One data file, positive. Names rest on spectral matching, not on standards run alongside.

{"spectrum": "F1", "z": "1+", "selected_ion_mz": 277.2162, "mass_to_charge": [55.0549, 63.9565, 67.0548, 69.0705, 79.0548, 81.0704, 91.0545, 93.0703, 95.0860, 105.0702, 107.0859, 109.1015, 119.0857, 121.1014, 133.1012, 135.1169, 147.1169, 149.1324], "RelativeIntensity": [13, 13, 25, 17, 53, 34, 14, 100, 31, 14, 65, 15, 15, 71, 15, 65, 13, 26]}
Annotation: FA 18:3;O, C18H30O3, [M+H-H2O]+ (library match). Elutes at 6.8 min.
Peak assignments: 149.1324 C11H17+; 147.1169 C11H15+; 135.1169 C10H15+; 133.1012 C10H13+; 121.1014 C9H13+; 119.0857 C9H11+; 109.1015 C8H13+; 107.0859 C8H11+; 105.0702 C8H9+; 95.0860 C7H11+; 93.0703 C7H9+; 91.0545 C7H7+; 81.0704 C6H9+; 79.0548 C6H7+; 69.0705 C5H9+; 67.0548 C5H7+; 55.0549 C4H7+

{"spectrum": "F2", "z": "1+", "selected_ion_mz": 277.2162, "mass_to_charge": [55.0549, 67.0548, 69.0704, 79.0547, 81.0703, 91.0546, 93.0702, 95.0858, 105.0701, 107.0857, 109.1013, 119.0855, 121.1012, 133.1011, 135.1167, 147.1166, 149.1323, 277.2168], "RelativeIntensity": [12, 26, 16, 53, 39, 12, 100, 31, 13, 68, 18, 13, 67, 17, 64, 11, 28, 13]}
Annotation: [M+H-H2O]+ of FA 18:3;O, C18H30O3; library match, given at the level the spectrum supports. Compound class: fatty acid. Elutes at 6.3 min.
Peak assignments: 277.2168 precursor; 149.1323 C11H17+; 147.1166 C11H15+; 135.1167 C10H15+; 133.1011 C10H13+; 121.1012 C9H13+; 119.0855 C9H11+; 109.1013 C8H13+; 107.0857 C8H11+; 105.0701 C8H9+; 95.0858 C7H11+; 93.0702 C7H9+; 91.0546 C7H7+; 81.0703 C6H9+; 79.0547 C6H7+; 69.0704 C5H9+; 67.0548 C5H7+; 55.0549 C4H7+

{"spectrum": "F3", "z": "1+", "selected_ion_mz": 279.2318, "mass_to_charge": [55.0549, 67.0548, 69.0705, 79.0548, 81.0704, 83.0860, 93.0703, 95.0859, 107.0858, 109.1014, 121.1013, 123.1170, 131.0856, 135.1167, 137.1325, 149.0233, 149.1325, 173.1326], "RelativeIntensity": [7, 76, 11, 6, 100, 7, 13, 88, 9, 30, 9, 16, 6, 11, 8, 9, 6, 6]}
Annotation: [M+H-H2O]+ of FA 18:2;O, C18H32O3; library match, given at the level the spectrum supports. Elutes at 6.6 min.
Peak assignments: 149.1325 C11H17+; 137.1325 C10H17+; 135.1167 C10H15+; 131.0856 C10H11+; 123.1170 C9H15+; 121.1013 C9H13+; 109.1014 C8H13+; 107.0858 C8H11+; 95.0859 C7H11+; 93.0703 C7H9+; 83.0860 C6H11+; 81.0704 C6H9+; 79.0548 C6H7+; 69.0705 C5H9+; 67.0548 C5H7+; 55.0549 C4H7+

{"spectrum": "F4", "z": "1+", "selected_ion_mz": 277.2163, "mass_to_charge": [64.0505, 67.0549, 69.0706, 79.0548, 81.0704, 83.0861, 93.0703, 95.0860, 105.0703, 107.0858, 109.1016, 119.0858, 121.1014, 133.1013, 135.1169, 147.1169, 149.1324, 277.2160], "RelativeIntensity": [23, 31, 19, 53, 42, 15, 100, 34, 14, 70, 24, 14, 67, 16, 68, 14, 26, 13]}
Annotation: [M+H-H2O]+ of FA 18:3;O, C18H30O3; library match, given at the level the spectrum supports. Belongs to fatty acid. Elutes at 7.4 min.
Peak assignments: 277.2160 precursor; 149.1324 C11H17+; 147.1169 C11H15+; 135.1169 C10H15+; 133.1013 C10H13+; 121.1014 C9H13+; 119.0858 C9H11+; 109.1016 C8H13+; 107.0858 C8H11+; 105.0703 C8H9+; 95.0860 C7H11+; 93.0703 C7H9+; 83.0861 C6H11+; 81.0704 C6H9+; 79.0548 C6H7+; 69.0706 C5H9+; 67.0549 C5H7+

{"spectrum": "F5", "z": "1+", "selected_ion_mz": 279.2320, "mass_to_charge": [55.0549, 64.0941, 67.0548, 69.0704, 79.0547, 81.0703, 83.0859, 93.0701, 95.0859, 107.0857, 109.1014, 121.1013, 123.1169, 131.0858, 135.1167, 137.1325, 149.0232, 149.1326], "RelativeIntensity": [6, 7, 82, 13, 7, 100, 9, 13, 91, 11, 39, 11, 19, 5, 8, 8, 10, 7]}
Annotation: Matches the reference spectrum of FA 18:2;O: C18H32O3, ion [M+H-H2O]+. (fatty acid). Elutes at 7.1 min.
Peak assignments: 149.1326 C11H17+; 137.1325 C10H17+; 135.1167 C10H15+; 131.0858 C10H11+; 123.1169 C9H15+; 121.1013 C9H13+; 109.1014 C8H13+; 107.0857 C8H11+; 95.0859 C7H11+; 93.0701 C7H9+; 83.0859 C6H11+; 81.0703 C6H9+; 79.0547 C6H7+; 69.0704 C5H9+; 67.0548 C5H7+; 55.0549 C4H7+

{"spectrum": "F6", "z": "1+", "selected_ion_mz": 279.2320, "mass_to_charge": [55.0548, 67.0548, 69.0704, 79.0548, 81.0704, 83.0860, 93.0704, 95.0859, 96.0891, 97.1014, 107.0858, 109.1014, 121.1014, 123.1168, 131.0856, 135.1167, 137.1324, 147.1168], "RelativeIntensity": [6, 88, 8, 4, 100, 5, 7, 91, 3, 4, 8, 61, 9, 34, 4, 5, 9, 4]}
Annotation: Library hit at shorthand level: FA 18:3 | C18H30O2 | [M+H]+. Class: fatty acid. Elutes at 6.9 min.
Peak assignments: 137.1324 C10H17+; 123.1168 C9H15+; 121.1014 C9H13+; 109.1014 C8H13+; 95.0859 C7H11+; 93.0704 C7H9+; 81.0704 C6H9+; 69.0704 C5H9+; 67.0548 C5H7+

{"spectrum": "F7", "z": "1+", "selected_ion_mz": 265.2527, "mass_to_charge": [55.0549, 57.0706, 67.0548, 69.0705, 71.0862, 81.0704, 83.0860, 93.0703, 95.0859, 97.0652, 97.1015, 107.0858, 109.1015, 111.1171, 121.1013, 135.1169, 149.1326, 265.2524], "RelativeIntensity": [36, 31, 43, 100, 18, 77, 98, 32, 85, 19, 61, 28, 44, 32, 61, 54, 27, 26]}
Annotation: [M+H-H2O]+ of FA 18:1, C18H34O2; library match, given at the level the spectrum supports. Compound class: fatty acid. Elutes at 7.5 min.
Peak assignments: 265.2524 precursor; 149.1326 C11H17+; 135.1169 C10H15+; 121.1013 C9H13+; 111.1171 C8H15+; 109.1015 C8H13+; 107.0858 C8H11+; 97.1015 C7H13+; 97.0652 C6H9O+; 95.0859 C7H11+; 93.0703 C7H9+; 83.0860 C6H11+; 81.0704 C6H9+; 71.0862 C5H11+; 69.0705 C5H9+; 67.0548 C5H7+; 57.0706 C4H9+; 55.0549 C4H7+

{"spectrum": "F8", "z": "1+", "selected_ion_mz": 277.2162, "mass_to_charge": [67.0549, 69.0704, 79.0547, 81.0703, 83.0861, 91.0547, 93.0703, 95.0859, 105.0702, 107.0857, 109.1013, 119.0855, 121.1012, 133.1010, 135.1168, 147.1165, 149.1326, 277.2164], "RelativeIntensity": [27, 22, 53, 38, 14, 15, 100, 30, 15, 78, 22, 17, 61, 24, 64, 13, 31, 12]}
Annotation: FA 18:3;O, C18H30O3, [M+H-H2O]+ (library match). Elutes at 6.6 min.
Peak assignments: 277.2164 precursor; 149.1326 C11H17+; 147.1165 C11H15+; 135.1168 C10H15+; 133.1010 C10H13+; 121.1012 C9H13+; 119.0855 C9H11+; 109.1013 C8H13+; 107.0857 C8H11+; 105.0702 C8H9+; 95.0859 C7H11+; 93.0703 C7H9+; 91.0547 C7H7+; 83.0861 C6H11+; 81.0703 C6H9+; 79.0547 C6H7+; 69.0704 C5H9+; 67.0549 C5H7+

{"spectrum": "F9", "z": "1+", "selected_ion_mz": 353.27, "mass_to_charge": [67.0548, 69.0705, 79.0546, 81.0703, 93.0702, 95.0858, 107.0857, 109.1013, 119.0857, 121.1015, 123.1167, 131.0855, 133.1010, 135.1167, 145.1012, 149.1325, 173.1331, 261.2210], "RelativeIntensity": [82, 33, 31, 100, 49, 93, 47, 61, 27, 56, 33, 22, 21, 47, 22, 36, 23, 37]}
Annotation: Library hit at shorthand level: MG 18:3 | C21H36O4 | [M+H]+. Compound class: monoacylglycerol. Elutes at 6.4 min.
Peak assignments: 261.2210 C18H29O+ loss of C3H8O3; 173.1331 C13H17+; 149.1325 C11H17+; 145.1012 C11H13+; 135.1167 C10H15+; 133.1010 C10H13+; 131.0855 C10H11+; 123.1167 C9H15+; 121.1015 C9H13+; 119.0857 C9H11+; 109.1013 C8H13+; 107.0857 C8H11+; 95.0858 C7H11+; 93.0702 C7H9+; 81.0703 C6H9+; 79.0546 C6H7+; 69.0705 C5H9+; 67.0548 C5H7+

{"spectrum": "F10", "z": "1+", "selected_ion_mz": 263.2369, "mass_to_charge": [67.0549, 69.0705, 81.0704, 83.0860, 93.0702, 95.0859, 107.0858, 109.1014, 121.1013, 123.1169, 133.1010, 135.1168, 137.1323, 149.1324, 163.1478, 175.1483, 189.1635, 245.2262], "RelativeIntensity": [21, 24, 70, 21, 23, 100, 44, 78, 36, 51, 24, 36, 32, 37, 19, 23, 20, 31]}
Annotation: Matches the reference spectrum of FA 18:2: C18H32O2, ion [M+H-H2O]+. Double-bond position and branching are not determined. Elutes at 7.3 min.
Peak assignments: 245.2262 C18H29+ loss of H2O; 189.1635 C14H21+ loss of C4H10O; 175.1483 C13H19+ loss of C5H12O; 163.1478 C12H19+; 149.1324 C11H17+; 137.1323 C10H17+; 135.1168 C10H15+; 133.1010 C10H13+; 123.1169 C9H15+; 121.1013 C9H13+; 109.1014 C8H13+; 107.0858 C8H11+; 95.0859 C7H11+; 93.0702 C7H9+; 83.0860 C6H11+; 81.0704 C6H9+

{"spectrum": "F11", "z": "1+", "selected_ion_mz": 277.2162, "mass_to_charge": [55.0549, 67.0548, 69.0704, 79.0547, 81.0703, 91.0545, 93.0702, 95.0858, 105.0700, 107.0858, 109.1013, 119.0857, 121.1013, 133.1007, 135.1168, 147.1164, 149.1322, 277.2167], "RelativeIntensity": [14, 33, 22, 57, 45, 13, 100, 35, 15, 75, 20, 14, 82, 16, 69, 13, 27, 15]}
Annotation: Lipid FA 18:3;O (C18H30O3, [M+H-H2O]+), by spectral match. The places of the oxygens and of any double bond are not determined. Belongs to fatty acid. Elutes at 6.7 min.
Peak assignments: 277.2167 precursor; 149.1322 C11H17+; 147.1164 C11H15+; 135.1168 C10H15+; 133.1007 C10H13+; 121.1013 C9H13+; 119.0857 C9H11+; 109.1013 C8H13+; 107.0858 C8H11+; 105.0700 C8H9+; 95.0858 C7H11+; 93.0702 C7H9+; 91.0545 C7H7+; 81.0703 C6H9+; 79.0547 C6H7+; 69.0704 C5H9+; 67.0548 C5H7+; 55.0549 C4H7+

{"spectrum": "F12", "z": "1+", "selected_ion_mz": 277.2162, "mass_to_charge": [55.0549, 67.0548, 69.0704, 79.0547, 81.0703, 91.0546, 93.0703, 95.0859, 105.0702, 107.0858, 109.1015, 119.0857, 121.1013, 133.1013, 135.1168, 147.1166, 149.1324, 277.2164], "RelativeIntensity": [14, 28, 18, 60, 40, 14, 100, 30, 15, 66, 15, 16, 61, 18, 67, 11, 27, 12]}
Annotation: Lipid FA 18:3;O (C18H30O3, [M+H-H2O]+), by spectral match. (fatty acid). Elutes at 6.7 min.
Peak assignments: 277.2164 precursor; 149.1324 C11H17+; 147.1166 C11H15+; 135.1168 C10H15+; 133.1013 C10H13+; 121.1013 C9H13+; 119.0857 C9H11+; 109.1015 C8H13+; 107.0858 C8H11+; 105.0702 C8H9+; 95.0859 C7H11+; 93.0703 C7H9+; 91.0546 C7H7+; 81.0703 C6H9+; 79.0547 C6H7+; 69.0704 C5H9+; 67.0548 C5H7+; 55.0549 C4H7+

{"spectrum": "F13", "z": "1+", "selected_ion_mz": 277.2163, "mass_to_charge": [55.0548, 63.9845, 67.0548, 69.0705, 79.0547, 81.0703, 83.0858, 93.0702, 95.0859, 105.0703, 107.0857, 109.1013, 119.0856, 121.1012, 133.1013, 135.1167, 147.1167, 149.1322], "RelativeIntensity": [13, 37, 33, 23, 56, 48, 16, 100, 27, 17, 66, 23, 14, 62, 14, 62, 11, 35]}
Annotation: C18H30O3, seen as [M+H-H2O]+: FA 18:3;O. Belongs to fatty acid. Elutes at 6.5 min.
Peak assignments: 149.1322 C11H17+; 147.1167 C11H15+; 135.1167 C10H15+; 133.1013 C10H13+; 121.1012 C9H13+; 119.0856 C9H11+; 109.1013 C8H13+; 107.0857 C8H11+; 105.0703 C8H9+; 95.0859 C7H11+; 93.0702 C7H9+; 83.0858 C6H11+; 81.0703 C6H9+; 79.0547 C6H7+; 69.0705 C5H9+; 67.0548 C5H7+; 55.0548 C4H7+

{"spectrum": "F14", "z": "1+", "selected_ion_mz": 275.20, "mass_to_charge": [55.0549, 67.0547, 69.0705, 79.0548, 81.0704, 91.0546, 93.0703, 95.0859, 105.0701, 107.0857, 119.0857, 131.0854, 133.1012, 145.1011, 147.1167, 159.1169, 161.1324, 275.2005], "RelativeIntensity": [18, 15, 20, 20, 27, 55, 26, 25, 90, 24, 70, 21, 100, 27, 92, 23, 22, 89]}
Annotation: FA 18:4;O, C18H28O3, [M+H-H2O]+ (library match). Class: fatty acid. Elutes at 6.8 min.
Peak assignments: 275.2005 precursor; 161.1324 C12H17+; 159.1169 C12H15+; 147.1167 C11H15+; 145.1011 C11H13+; 133.1012 C10H13+; 131.0854 C10H11+; 119.0857 C9H11+; 107.0857 C8H11+; 105.0701 C8H9+; 95.0859 C7H11+; 93.0703 C7H9+; 91.0546 C7H7+; 81.0704 C6H9+; 79.0548 C6H7+; 69.0705 C5H9+; 67.0547 C5H7+; 55.0549 C4H7+

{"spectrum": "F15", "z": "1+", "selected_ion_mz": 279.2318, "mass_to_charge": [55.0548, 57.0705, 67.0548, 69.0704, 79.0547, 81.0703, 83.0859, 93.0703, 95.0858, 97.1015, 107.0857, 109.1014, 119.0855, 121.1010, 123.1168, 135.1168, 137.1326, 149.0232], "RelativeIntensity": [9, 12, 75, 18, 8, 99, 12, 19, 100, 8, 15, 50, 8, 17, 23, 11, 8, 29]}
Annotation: [M+H-H2O]+ of FA 18:2;O, C18H32O3; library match, given at the level the spectrum supports. The places of the oxygens and of any double bond are not determined. Elutes at 7.2 min.
Peak assignments: 137.1326 C10H17+; 135.1168 C10H15+; 123.1168 C9H15+; 121.1010 C9H13+; 119.0855 C9H11+; 109.1014 C8H13+; 107.0857 C8H11+; 97.1015 C7H13+; 95.0858 C7H11+; 93.0703 C7H9+; 83.0859 C6H11+; 81.0703 C6H9+; 79.0547 C6H7+; 69.0704 C5H9+; 67.0548 C5H7+; 57.0705 C4H9+; 55.0548 C4H7+

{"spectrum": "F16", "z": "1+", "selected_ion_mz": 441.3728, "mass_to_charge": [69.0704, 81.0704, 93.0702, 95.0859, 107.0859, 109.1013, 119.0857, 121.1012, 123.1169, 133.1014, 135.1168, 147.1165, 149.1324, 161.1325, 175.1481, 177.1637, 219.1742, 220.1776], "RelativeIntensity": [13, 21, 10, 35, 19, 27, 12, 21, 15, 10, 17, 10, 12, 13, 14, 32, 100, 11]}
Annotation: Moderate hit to 22-Hydoxy-2-hopen-1-one, CC(C)(O)C1CCC2(C)C1CCC1(C)C2CCC2C3(C)C(=O)C=CC(C)(C)C3CCC21C; C30H48O2 as [M+H]+. The formula is firmer than the structure. Elutes at 7.5 min.
Peak assignments: 219.1742 C15H23O+; 177.1637 C13H21+; 175.1481 C13H19+; 161.1325 C12H17+; 149.1324 C11H17+; 147.1165 C11H15+; 135.1168 C10H15+; 133.1014 C10H13+; 123.1169 C9H15+; 121.1012 C9H13+; 119.0857 C9H11+; 109.1013 C8H13+; 107.0859 C8H11+; 95.0859 C7H11+; 93.0702 C7H9+; 81.0704 C6H9+; 69.0704 C5H9+

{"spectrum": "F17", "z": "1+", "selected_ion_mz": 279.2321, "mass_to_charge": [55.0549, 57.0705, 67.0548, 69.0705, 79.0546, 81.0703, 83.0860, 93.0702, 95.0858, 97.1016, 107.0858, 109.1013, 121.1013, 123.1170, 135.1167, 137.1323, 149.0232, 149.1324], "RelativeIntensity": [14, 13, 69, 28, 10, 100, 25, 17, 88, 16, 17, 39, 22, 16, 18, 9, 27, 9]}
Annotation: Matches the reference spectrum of FA 18:2;O: C18H32O3, ion [M+H-H2O]+. The places of the oxygens and of any double bond are not determined. Belongs to fatty acid. Elutes at 6.6 min.
Peak assignments: 149.1324 C11H17+; 137.1323 C10H17+; 135.1167 C10H15+; 123.1170 C9H15+; 121.1013 C9H13+; 109.1013 C8H13+; 107.0858 C8H11+; 97.1016 C7H13+; 95.0858 C7H11+; 93.0702 C7H9+; 83.0860 C6H11+; 81.0703 C6H9+; 79.0546 C6H7+; 69.0705 C5H9+; 67.0548 C5H7+; 57.0705 C4H9+; 55.0549 C4H7+

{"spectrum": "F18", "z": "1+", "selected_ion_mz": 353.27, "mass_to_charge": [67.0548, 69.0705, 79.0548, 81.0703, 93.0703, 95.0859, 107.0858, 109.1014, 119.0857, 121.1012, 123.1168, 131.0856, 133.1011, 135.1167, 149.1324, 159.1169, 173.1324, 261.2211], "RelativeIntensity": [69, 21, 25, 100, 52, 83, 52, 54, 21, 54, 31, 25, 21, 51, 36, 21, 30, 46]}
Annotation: C21H36O4, seen as [M+H]+: MG 18:3. Class: monoacylglycerol. Elutes at 6.5 min.
Peak assignments: 261.2211 C18H29O+ loss of C3H8O3; 173.1324 C13H17+; 159.1169 C12H15+; 149.1324 C11H17+; 135.1167 C10H15+; 133.1011 C10H13+; 131.0856 C10H11+; 123.1168 C9H15+; 121.1012 C9H13+; 119.0857 C9H11+; 109.1014 C8H13+; 107.0858 C8H11+; 95.0859 C7H11+; 93.0703 C7H9+; 81.0703 C6H9+; 79.0548 C6H7+; 69.0705 C5H9+; 67.0548 C5H7+

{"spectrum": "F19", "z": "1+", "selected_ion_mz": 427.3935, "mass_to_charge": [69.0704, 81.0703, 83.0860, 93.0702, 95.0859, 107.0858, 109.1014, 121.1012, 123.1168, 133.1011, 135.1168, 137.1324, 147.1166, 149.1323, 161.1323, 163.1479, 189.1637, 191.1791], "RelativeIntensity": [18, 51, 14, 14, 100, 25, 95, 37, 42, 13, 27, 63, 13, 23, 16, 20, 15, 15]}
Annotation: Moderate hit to lanosterol, CC(C)=CCCC(C)C1CCC2(C)C3=C(CCC12C)C1(C)CCC(O)C(C)(C)C1CC3; C30H50O as [M+H]+. The formula is firmer than the structure. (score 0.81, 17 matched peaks). Elutes at 7.5 min.
Peak assignments: 191.1791 C14H23+; 161.1323 C12H17+; 149.1323 C11H17+; 147.1166 C11H15+; 137.1324 C10H17+; 135.1168 C10H15+; 133.1011 C10H13+; 123.1168 C9H15+; 121.1012 C9H13+; 109.1014 C8H13+; 107.0858 C8H11+; 95.0859 C7H11+; 93.0702 C7H9+; 81.0703 C6H9+; 69.0704 C5H9+

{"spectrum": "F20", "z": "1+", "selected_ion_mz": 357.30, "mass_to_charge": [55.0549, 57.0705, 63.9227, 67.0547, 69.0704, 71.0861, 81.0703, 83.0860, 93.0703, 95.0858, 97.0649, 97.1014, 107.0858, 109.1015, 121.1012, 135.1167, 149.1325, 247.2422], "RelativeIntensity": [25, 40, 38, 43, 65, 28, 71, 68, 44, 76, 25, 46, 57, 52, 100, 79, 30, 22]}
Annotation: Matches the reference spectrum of MG 18:1: C21H40O4, ion [M+H]+. Elutes at 7.5 min.
Peak assignments: 247.2422 C18H31+; 149.1325 C11H17+; 135.1167 C10H15+; 121.1012 C9H13+; 109.1015 C8H13+; 107.0858 C8H11+; 97.1014 C7H13+; 97.0649 C6H9O+; 95.0858 C7H11+; 93.0703 C7H9+; 83.0860 C6H11+; 81.0703 C6H9+; 71.0861 C5H11+; 69.0704 C5H9+; 67.0547 C5H7+; 57.0705 C4H9+; 55.0549 C4H7+

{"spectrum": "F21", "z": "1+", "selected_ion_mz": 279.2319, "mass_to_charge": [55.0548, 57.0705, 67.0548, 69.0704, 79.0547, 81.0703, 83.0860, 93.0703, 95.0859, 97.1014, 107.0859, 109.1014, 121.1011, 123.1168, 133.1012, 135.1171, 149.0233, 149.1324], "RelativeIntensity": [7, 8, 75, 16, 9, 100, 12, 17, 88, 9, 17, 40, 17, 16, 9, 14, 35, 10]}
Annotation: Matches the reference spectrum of FA 18:2;O: C18H32O3, ion [M+H-H2O]+. Class: fatty acid. Elutes at 7.2 min.
Peak assignments: 149.1324 C11H17+; 135.1171 C10H15+; 133.1012 C10H13+; 123.1168 C9H15+; 121.1011 C9H13+; 109.1014 C8H13+; 107.0859 C8H11+; 97.1014 C7H13+; 95.0859 C7H11+; 93.0703 C7H9+; 83.0860 C6H11+; 81.0703 C6H9+; 79.0547 C6H7+; 69.0704 C5H9+; 67.0548 C5H7+; 57.0705 C4H9+; 55.0548 C4H7+

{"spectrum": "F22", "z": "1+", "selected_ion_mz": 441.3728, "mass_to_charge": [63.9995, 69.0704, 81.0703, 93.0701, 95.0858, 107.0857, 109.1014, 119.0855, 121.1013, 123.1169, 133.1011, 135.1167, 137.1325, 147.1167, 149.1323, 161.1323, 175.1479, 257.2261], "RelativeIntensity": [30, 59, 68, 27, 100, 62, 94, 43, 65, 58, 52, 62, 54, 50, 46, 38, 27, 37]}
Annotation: Formula C30H48O2, ion [M+H]+. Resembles 22-Hydoxy-2-hopen-1-one (CC(C)(O)C1CCC2(C)C1CCC1(C)C2CCC2C3(C)C(=O)C=CC(C)(C)C3CCC21C) but not peak for peak; possibly an isomer. Elutes at 7.5 min.
Peak assignments: 175.1479 C13H19+; 161.1323 C12H17+; 149.1323 C11H17+; 147.1167 C11H15+; 137.1325 C10H17+; 135.1167 C10H15+; 133.1011 C10H13+; 123.1169 C9H15+; 121.1013 C9H13+; 119.0855 C9H11+; 109.1014 C8H13+; 107.0857 C8H11+; 95.0858 C7H11+; 93.0701 C7H9+; 81.0703 C6H9+; 69.0704 C5H9+

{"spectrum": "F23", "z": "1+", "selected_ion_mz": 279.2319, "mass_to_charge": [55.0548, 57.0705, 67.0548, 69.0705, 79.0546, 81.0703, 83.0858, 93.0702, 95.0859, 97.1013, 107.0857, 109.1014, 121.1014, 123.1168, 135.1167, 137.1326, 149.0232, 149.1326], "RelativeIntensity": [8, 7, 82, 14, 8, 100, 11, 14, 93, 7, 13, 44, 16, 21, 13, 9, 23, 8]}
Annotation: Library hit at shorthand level: FA 18:2;O | C18H32O3 | [M+H-H2O]+. Class: fatty acid. Elutes at 7.5 min.
Peak assignments: 149.1326 C11H17+; 137.1326 C10H17+; 135.1167 C10H15+; 123.1168 C9H15+; 121.1014 C9H13+; 109.1014 C8H13+; 107.0857 C8H11+; 97.1013 C7H13+; 95.0859 C7H11+; 93.0702 C7H9+; 83.0858 C6H11+; 81.0703 C6H9+; 79.0546 C6H7+; 69.0705 C5H9+; 67.0548 C5H7+; 57.0705 C4H9+; 55.0548 C4H7+

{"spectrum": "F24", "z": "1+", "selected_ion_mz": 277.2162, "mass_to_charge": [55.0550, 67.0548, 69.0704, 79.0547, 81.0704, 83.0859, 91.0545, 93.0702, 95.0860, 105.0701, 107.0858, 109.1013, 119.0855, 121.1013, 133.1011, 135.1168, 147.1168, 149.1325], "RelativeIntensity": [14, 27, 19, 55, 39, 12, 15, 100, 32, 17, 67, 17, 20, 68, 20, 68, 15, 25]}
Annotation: C18H30O3, seen as [M+H-H2O]+: FA 18:3;O. Only the carbons, unsaturation and extra oxygens of the chain are known. Elutes at 6.9 min.
Peak assignments: 149.1325 C11H17+; 147.1168 C11H15+; 135.1168 C10H15+; 133.1011 C10H13+; 121.1013 C9H13+; 119.0855 C9H11+; 109.1013 C8H13+; 107.0858 C8H11+; 105.0701 C8H9+; 95.0860 C7H11+; 93.0702 C7H9+; 91.0545 C7H7+; 83.0859 C6H11+; 81.0704 C6H9+; 79.0547 C6H7+; 69.0704 C5H9+; 67.0548 C5H7+; 55.0550 C4H7+

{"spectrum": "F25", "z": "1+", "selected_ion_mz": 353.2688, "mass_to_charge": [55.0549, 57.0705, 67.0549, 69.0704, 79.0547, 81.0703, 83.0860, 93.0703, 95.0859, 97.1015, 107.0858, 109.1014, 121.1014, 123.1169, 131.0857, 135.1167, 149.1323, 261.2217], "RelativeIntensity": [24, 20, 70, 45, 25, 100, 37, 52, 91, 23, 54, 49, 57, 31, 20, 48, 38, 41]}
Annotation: Lipid MG 18:3 (C21H36O4, [M+H]+), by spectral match. (monoacylglycerol). Elutes at 6.6 min.
Peak assignments: 261.2217 C18H29O+ loss of C3H8O3; 149.1323 C11H17+; 135.1167 C10H15+; 131.0857 C10H11+; 123.1169 C9H15+; 121.1014 C9H13+; 109.1014 C8H13+; 107.0858 C8H11+; 97.1015 C7H13+; 95.0859 C7H11+; 93.0703 C7H9+; 83.0860 C6H11+; 81.0703 C6H9+; 79.0547 C6H7+; 69.0704 C5H9+; 67.0549 C5H7+; 57.0705 C4H9+; 55.0549 C4H7+

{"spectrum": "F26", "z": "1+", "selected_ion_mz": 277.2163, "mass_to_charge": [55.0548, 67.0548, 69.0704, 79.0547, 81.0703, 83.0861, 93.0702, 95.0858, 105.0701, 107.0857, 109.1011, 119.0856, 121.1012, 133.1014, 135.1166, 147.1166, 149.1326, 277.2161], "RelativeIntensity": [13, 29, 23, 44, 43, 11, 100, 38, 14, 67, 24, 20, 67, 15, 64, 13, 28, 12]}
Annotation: C18H30O3, seen as [M+H-H2O]+: FA 18:3;O. Only the carbons, unsaturation and extra oxygens of the chain are known. Compound class: fatty acid. Elutes at 6.5 min.
Peak assignments: 277.2161 precursor; 149.1326 C11H17+; 147.1166 C11H15+; 135.1166 C10H15+; 133.1014 C10H13+; 121.1012 C9H13+; 119.0856 C9H11+; 109.1011 C8H13+; 107.0857 C8H11+; 105.0701 C8H9+; 95.0858 C7H11+; 93.0702 C7H9+; 83.0861 C6H11+; 81.0703 C6H9+; 79.0547 C6H7+; 69.0704 C5H9+; 67.0548 C5H7+; 55.0548 C4H7+

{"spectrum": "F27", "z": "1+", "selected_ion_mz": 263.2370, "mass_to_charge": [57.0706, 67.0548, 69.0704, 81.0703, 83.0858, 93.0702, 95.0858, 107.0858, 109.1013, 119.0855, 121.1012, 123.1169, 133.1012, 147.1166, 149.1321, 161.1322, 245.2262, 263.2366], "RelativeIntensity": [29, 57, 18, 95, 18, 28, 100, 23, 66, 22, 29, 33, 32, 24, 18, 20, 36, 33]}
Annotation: FA 18:2, C18H32O2, [M+H-H2O]+ (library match). Elutes at 7.4 min.
Peak assignments: 263.2366 precursor; 161.1322 C12H17+; 149.1321 C11H17+; 147.1166 C11H15+; 133.1012 C10H13+; 123.1169 C9H15+; 121.1012 C9H13+; 119.0855 C9H11+; 109.1013 C8H13+; 107.0858 C8H11+; 95.0858 C7H11+; 93.0702 C7H9+; 83.0858 C6H11+; 81.0703 C6H9+; 69.0704 C5H9+; 67.0548 C5H7+; 57.0706 C4H9+

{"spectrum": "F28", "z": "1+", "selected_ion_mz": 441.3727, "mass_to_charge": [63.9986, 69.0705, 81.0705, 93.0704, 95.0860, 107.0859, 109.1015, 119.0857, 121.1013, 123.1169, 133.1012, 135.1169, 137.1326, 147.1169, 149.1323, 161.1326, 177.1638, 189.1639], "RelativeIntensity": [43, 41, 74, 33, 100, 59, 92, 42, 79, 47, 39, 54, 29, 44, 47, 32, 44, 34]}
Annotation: [M+H-2H2O]+ of Protopanaxatriol (C30H52O4); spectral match. CC(C)=CCCC(C)(O)C1CCC2(C)C1C(O)CC1C3(C)CCC(O)C(C)(C)C3C(O)CC12C. Belongs to Lipids and lipid-like molecules > Prenol lipids. Elutes at 7.4 min.
Peak assignments: 189.1639 C14H21+; 161.1326 C12H17+; 149.1323 C11H17+; 147.1169 C11H15+; 135.1169 C10H15+; 133.1012 C10H13+; 123.1169 C9H15+; 121.1013 C9H13+; 119.0857 C9H11+; 109.1015 C8H13+; 107.0859 C8H11+; 95.0860 C7H11+; 93.0704 C7H9+; 81.0705 C6H9+; 69.0705 C5H9+

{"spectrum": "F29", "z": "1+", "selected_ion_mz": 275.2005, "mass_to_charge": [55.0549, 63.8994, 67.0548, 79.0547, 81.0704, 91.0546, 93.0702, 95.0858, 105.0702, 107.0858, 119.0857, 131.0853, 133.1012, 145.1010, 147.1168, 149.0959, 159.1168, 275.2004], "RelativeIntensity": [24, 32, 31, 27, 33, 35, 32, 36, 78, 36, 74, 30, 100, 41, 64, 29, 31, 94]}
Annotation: [M+H-H2O]+ of FA 18:4;O, C18H28O3; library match, given at the level the spectrum supports. Elutes at 6.6 min.
Peak assignments: 275.2004 precursor; 159.1168 C12H15+; 149.0959 C10H13O+; 147.1168 C11H15+; 145.1010 C11H13+; 133.1012 C10H13+; 131.0853 C10H11+; 119.0857 C9H11+; 107.0858 C8H11+; 105.0702 C8H9+; 95.0858 C7H11+; 93.0702 C7H9+; 91.0546 C7H7+; 81.0704 C6H9+; 79.0547 C6H7+; 67.0548 C5H7+; 55.0549 C4H7+

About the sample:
Organism: Euphorbiaceae
Mass spectrometer: Q-Exactive Plus
Preparation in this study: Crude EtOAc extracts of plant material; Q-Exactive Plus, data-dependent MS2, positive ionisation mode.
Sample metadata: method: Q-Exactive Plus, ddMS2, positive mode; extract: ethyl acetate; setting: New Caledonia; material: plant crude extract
Dataset: New Caledonian Euphorbiaceae part1
Keywords: euphorbiaceae, new-caledonia
